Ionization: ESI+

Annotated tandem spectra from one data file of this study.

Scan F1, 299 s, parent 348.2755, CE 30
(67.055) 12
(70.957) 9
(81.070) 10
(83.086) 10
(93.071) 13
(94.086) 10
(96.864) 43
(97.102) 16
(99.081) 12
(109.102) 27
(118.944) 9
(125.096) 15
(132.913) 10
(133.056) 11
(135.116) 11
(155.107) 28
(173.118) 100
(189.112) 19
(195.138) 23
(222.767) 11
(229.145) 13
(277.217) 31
Composition C18H38NO5+; not identified further.
Peaks: m/z 67.055 C5H7+ | m/z 81.070 C6H9+ | m/z 83.086 C6H11+ | m/z 93.071 C7H9+ | m/z 97.102 C7H13+ | m/z 99.081 C6H11O+ | m/z 109.102 C8H13+ | m/z 125.096 C8H13O+ | m/z 155.107 C9H15O2+ | m/z 173.118 C9H17O3+ | m/z 277.217 C18H29O2+ (H9NO3 lost)

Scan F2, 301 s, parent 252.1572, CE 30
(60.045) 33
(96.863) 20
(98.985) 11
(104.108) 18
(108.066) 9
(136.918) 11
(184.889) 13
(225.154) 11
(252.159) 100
C12H23NNaO3+; most likely C12H23NO3 as [M+Na]+. No structure assigned. This ion alone may not settle the call.
Peaks: m/z 60.045 C2H6NO+ | m/z 104.108 C5H14NO+ | m/z 108.066 C3H10NO3+ | m/z 252.159 precursor

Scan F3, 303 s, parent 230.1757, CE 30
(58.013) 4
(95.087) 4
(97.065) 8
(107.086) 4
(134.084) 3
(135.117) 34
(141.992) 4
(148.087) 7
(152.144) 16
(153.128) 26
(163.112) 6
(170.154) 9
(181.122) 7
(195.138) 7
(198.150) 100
C12H24NO3+; most likely C12H23NO3 as [M+H]+. No structure assigned. Likely class: Fatty Acyls.
Peaks: m/z 95.087 C7H11+ | m/z 97.065 C6H9O+ | m/z 107.086 C8H11+ | m/z 135.117 C10H15+ (C2H9NO3 lost) | m/z 152.144 C10H18N+ (C2H6O3 lost) | m/z 153.128 C10H17O+ (C2H7NO2 lost) | m/z 163.112 C11H15O+ (CH9NO2 lost) | m/z 170.154 C10H20NO+ (C2H4O2 lost) | m/z 198.150 C11H20NO2+ (CH4O lost)

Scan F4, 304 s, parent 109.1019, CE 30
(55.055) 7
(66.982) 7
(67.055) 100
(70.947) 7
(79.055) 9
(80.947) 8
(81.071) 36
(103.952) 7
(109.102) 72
Composition C8H13+; not identified further.
Peaks: m/z 55.055 C4H7+ (C4H6 lost) | m/z 67.055 C5H7+ (C3H6 lost) | m/z 79.055 C6H7+ (C2H6 lost) | m/z 81.071 C6H9+ (C2H4 lost) | m/z 109.102 precursor

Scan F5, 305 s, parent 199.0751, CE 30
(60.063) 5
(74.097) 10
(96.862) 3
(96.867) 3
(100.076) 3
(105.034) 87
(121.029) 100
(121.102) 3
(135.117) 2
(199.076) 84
C13H11O2+; most likely C13H10O2 as [M+H]+. No structure assigned.
Peaks: m/z 105.034 C7H5O+ (C6H6O lost) | m/z 121.029 C7H5O2+ (C6H6 lost) | m/z 199.076 precursor
Chance of each structure for C13H10O2 [M+H]+: 4-Hydroxybenzophenone, O=C(c1ccccc1)c1ccc(O)cc1 0.19 | 2-Hydroxybenzophenone, O=C(c1ccccc1)c1ccccc1O 0.11 | (3-hydroxyphenyl)-phenylmethanone, O=C(c1ccccc1)c1cccc(O)c1 0.04 | other 0.66
